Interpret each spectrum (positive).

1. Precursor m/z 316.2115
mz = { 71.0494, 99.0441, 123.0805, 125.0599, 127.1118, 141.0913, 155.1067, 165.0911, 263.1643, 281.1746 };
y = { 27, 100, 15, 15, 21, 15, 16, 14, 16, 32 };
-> C16H30NO5+; most likely C16H26O5 as [M+NH4]+. No structure assigned. Confidence 0.97. tR 3.5 min.
Assigned peaks: 281.1746 C16H25O4+ | 263.1643 C16H23O3+ | 165.0911 C10H13O2+ | 155.1067 C9H15O2+ | 141.0913 C8H13O2+ | 127.1118 C8H15O+ | 125.0599 C7H9O2+ | 123.0805 C8H11O+ | 99.0441 C5H7O2+ | 71.0494 C4H7O+

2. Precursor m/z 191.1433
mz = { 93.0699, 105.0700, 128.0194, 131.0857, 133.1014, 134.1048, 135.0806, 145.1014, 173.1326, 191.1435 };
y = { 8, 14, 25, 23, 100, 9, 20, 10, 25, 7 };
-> Ion formula C13H19O+; adduct and structure open. Confidence 1.00. tR 3.5 min.
Assigned peaks: 191.1435 C13H19O+ precursor | 173.1326 C13H17+ | 145.1014 C11H13+ | 135.0806 C9H11O+ | 133.1014 C10H13+ | 131.0857 C10H11+ | 105.0700 C8H9+ | 93.0699 C7H9+

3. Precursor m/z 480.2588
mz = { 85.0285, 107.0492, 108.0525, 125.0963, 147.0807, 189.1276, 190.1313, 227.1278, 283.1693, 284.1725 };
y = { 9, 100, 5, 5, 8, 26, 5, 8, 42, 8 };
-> Level 3: C25H34O8 | [M+NH4]+ | 2-[1,7-bis(4-hydroxyphenyl)heptan-3-yloxy]-6-(hydroxymethyl)oxane-3,4,5-triol or isomer | OC1C(OC(CCCCc2ccc(O)cc2)CCc2ccc(O)cc2)OC(CO)C(O)C1O. tR 3.5 min.
Assigned peaks: 283.1693 C19H23O2+ | 189.1276 C13H17O+ | 147.0807 C10H11O+ | 107.0492 C7H7O+ | 85.0285 C4H5O2+

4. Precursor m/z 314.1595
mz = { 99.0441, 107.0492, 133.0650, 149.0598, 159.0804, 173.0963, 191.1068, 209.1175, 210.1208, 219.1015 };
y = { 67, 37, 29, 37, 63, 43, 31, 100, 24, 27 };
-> C15H24NO6+; most likely C15H20O6 as [M+NH4]+. No structure assigned. Confidence 0.90. tR 3.5 min.
Assigned peaks: 219.1015 C13H15O3+ | 209.1175 C12H17O3+ | 191.1068 C12H15O2+ | 173.0963 C12H13O+ | 159.0804 C11H11O+ | 149.0598 C9H9O2+ | 133.0650 C9H9O+ | 107.0492 C7H7O+ | 99.0441 C5H7O2+

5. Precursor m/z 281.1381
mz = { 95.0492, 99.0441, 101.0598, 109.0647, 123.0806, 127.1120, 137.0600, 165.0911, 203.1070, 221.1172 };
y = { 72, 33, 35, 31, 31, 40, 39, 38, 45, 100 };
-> C15H21O5+; most likely C15H20O5 as [M+H]+. No structure assigned. Confidence 0.75. tR 3.5 min.
Ranked candidates for C15H20O5 [M+H]+: Phaseic acid, CC(C=CC1(O)C2(C)COC1(C)CC(=O)C2)=CC(=O)O 0.31 | other 0.69
Assigned peaks: 221.1172 C13H17O3+ | 203.1070 C13H15O2+ | 165.0911 C10H13O2+ | 137.0600 C8H9O2+ | 127.1120 C8H15O+ | 123.0806 C8H11O+ | 109.0647 C7H9O+ | 101.0598 C5H9O2+ | 99.0441 C5H7O2+ | 95.0492 C6H7O+

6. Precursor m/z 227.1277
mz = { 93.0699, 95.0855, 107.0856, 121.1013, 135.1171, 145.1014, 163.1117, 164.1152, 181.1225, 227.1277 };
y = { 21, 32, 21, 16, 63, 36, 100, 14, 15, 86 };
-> Ion formula C12H19O4+; adduct and structure open. Confidence 1.00. tR 3.5 min.
Assigned peaks: 227.1277 C12H19O4+ precursor | 181.1225 C11H17O2+ | 163.1117 C11H15O+ | 145.1014 C11H13+ | 135.1171 C10H15+ | 121.1013 C9H13+ | 107.0856 C8H11+ | 95.0855 C7H11+ | 93.0699 C7H9+

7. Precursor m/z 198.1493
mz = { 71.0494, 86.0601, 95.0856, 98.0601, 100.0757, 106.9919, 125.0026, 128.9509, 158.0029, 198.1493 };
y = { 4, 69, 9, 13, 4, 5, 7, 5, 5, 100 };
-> Ion formula C11H20NO2+; adduct and structure open. Confidence 0.99. tR 3.5 min.
Assigned peaks: 198.1493 C11H20NO2+ precursor | 100.0757 C5H10NO+ | 98.0601 C5H8NO+ | 95.0856 C7H11+ | 86.0601 C4H8NO+ | 71.0494 C4H7O+

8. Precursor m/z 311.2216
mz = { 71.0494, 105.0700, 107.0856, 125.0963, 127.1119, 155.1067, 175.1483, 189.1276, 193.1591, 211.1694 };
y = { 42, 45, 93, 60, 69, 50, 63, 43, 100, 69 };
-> Ion formula C18H31O4+; adduct and structure open. Confidence 1.00. tR 3.5 min.
Assigned peaks: 211.1694 C13H23O2+ | 193.1591 C13H21O+ | 175.1483 C13H19+ | 155.1067 C9H15O2+ | 127.1119 C8H15O+ | 125.0963 C8H13O+ | 107.0856 C8H11+ | 105.0700 C8H9+ | 71.0494 C4H7O+

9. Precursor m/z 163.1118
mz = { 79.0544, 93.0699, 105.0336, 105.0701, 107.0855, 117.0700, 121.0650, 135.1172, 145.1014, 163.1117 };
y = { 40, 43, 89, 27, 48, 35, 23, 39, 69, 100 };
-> Ion formula C11H15O+; adduct and structure open. Confidence 1.00. May be an in-source fragment of scan 6. tR 3.5 min.
Assigned peaks: 163.1117 C11H15O+ precursor | 145.1014 C11H13+ | 135.1172 C10H15+ | 121.0650 C8H9O+ | 117.0700 C9H9+ | 107.0855 C8H11+ | 105.0701 C8H9+ | 105.0336 C7H5O+ | 93.0699 C7H9+ | 79.0544 C6H7+

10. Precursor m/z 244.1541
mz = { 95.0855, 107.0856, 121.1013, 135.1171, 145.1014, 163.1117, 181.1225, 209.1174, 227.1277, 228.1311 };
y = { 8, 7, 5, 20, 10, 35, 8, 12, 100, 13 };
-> Ion formula C12H22NO4+; adduct and structure open. Confidence 1.00. tR 3.5 min.
Assigned peaks: 227.1277 C12H19O4+ | 209.1174 C12H17O3+ | 181.1225 C11H17O2+ | 163.1117 C11H15O+ | 145.1014 C11H13+ | 135.1171 C10H15+ | 121.1013 C9H13+ | 107.0856 C8H11+ | 95.0855 C7H11+

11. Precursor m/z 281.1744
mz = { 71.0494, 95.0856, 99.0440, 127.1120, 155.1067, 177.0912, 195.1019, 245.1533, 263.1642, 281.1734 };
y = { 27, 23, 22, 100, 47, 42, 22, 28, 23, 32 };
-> Ion formula C16H25O4+; adduct and structure open. Confidence 0.99. tR 3.6 min.
Assigned peaks: 281.1734 C16H25O4+ precursor | 263.1642 C16H23O3+ | 245.1533 C16H21O2+ | 195.1019 C11H15O3+ | 177.0912 C11H13O2+ | 155.1067 C9H15O2+ | 127.1120 C8H15O+ | 99.0440 C5H7O2+ | 95.0856 C7H11+ | 71.0494 C4H7O+

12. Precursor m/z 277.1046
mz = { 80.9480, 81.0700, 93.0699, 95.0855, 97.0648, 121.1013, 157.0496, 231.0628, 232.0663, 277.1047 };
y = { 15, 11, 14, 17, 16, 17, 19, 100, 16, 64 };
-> C13H18NaO5+; most likely C13H18O5 as [M+Na]+. No structure assigned. Confidence 0.92. tR 3.6 min.
Assigned peaks: 277.1047 C13H18NaO5+ precursor | 231.0628 C11H12NaO4+ | 157.0496 C7H9O4+ | 121.1013 C9H13+ | 97.0648 C6H9O+ | 95.0855 C7H11+ | 93.0699 C7H9+ | 81.0700 C6H9+

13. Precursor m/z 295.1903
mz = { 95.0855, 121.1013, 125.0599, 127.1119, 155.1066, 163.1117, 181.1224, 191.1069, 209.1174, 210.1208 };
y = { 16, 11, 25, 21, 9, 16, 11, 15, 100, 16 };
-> Ion formula C17H27O4+; adduct and structure open. Confidence 1.00. tR 3.6 min.
Assigned peaks: 209.1174 C12H17O3+ | 191.1069 C12H15O2+ | 181.1224 C11H17O2+ | 163.1117 C11H15O+ | 155.1066 C9H15O2+ | 127.1119 C8H15O+ | 125.0599 C7H9O2+ | 121.1013 C9H13+ | 95.0855 C7H11+

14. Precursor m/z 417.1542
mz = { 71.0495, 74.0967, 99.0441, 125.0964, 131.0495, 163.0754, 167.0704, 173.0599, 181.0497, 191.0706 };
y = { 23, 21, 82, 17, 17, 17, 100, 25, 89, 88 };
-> Ion formula C22H25O8+; adduct and structure open. Confidence 0.96. tR 3.6 min.
Assigned peaks: 191.0706 C11H11O3+ | 181.0497 C9H9O4+ | 173.0599 C11H9O2+ | 167.0704 C9H11O3+ | 163.0754 C10H11O2+ | 131.0495 C9H7O+ | 125.0964 C8H13O+ | 99.0441 C5H7O2+ | 71.0495 C4H7O+

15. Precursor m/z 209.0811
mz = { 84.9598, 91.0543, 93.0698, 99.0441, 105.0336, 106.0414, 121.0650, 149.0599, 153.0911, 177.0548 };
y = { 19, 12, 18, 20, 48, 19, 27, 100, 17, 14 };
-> Ion formula C11H13O4+; adduct and structure open. Confidence 1.00. tR 3.6 min.
Assigned peaks: 177.0548 C10H9O3+ | 153.0911 C9H13O2+ | 149.0599 C9H9O2+ | 121.0650 C8H9O+ | 106.0414 C7H6O+• | 105.0336 C7H5O+ | 99.0441 C5H7O2+ | 93.0698 C7H9+ | 91.0543 C7H7+

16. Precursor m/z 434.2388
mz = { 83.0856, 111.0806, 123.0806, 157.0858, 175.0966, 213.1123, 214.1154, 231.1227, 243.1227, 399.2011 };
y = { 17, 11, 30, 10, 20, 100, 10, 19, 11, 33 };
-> C20H36NO9+; most likely C20H32O9 as [M+NH4]+. No structure assigned. Confidence 0.99. tR 3.6 min.
Assigned peaks: 399.2011 C20H31O8+ | 243.1227 C12H19O5+ | 231.1227 C11H19O5+ | 213.1123 C11H17O4+ | 175.0966 C8H15O4+ | 157.0858 C8H13O3+ | 123.0806 C8H11O+ | 111.0806 C7H11O+ | 83.0856 C6H11+

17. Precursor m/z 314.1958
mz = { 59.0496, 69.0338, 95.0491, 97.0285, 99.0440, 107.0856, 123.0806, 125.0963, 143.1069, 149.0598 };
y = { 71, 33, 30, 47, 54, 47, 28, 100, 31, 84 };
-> C16H28NO5+; most likely C16H24O5 as [M+NH4]+. No structure assigned. Confidence 0.91. tR 3.6 min.
Assigned peaks: 149.0598 C9H9O2+ | 143.1069 C8H15O2+ | 125.0963 C8H13O+ | 123.0806 C8H11O+ | 107.0856 C8H11+ | 99.0440 C5H7O2+ | 97.0285 C5H5O2+ | 95.0491 C6H7O+ | 69.0338 C4H5O+ | 59.0496 C3H7O+

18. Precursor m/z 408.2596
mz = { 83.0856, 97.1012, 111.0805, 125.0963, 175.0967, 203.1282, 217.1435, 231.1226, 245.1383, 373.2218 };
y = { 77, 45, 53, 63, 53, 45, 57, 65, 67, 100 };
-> C19H38NO8+; most likely C19H34O8 as [M+NH4]+. No structure assigned. Confidence 0.99. tR 3.7 min.
Assigned peaks: 373.2218 C19H33O7+ | 245.1383 C12H21O5+ | 231.1226 C11H19O5+ | 217.1435 C11H21O4+ | 203.1282 C10H19O4+ | 175.0967 C8H15O4+ | 125.0963 C8H13O+ | 111.0805 C7H11O+ | 97.1012 C7H13+ | 83.0856 C6H11+

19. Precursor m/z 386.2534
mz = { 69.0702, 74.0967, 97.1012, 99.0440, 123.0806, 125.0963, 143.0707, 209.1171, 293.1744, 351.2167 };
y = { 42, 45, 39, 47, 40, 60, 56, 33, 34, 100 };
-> Ion formula C20H36NO6+; adduct and structure open. Confidence 0.95. tR 3.7 min.
Assigned peaks: 351.2167 C20H31O5+ | 293.1744 C17H25O4+ | 209.1171 C12H17O3+ | 143.0707 C7H11O3+ | 125.0963 C8H13O+ | 123.0806 C8H11O+ | 99.0440 C5H7O2+ | 97.1012 C7H13+ | 69.0702 C5H9+

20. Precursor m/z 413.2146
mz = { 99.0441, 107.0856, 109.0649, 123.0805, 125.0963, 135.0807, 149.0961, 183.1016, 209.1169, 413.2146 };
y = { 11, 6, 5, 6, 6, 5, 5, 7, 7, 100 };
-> C19H34NaO8+; most likely C19H34O8 as [M+Na]+. No structure assigned. Another ion of the same compound would help confirm this. Confidence 0.92. tR 3.7 min.
Assigned peaks: 413.2146 C19H34NaO8+ precursor | 209.1169 C12H17O3+ | 183.1016 C10H15O3+ | 149.0961 C10H13O+ | 135.0807 C9H11O+ | 125.0963 C8H13O+ | 123.0805 C8H11O+ | 109.0649 C7H9O+ | 107.0856 C8H11+ | 99.0441 C5H7O2+

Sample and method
Sample origin: Homo sapiens
Acquired on: Q Exactive
Preparation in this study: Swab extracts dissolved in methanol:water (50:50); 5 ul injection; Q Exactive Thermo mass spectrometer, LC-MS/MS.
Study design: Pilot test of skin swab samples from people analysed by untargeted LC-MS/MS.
This injection: extract: methanol:water (50:50); method: Q Exactive, LC-MS/MS; material: skin swab
Study: CMI Loreal pilot swab samples test
Keywords: skin
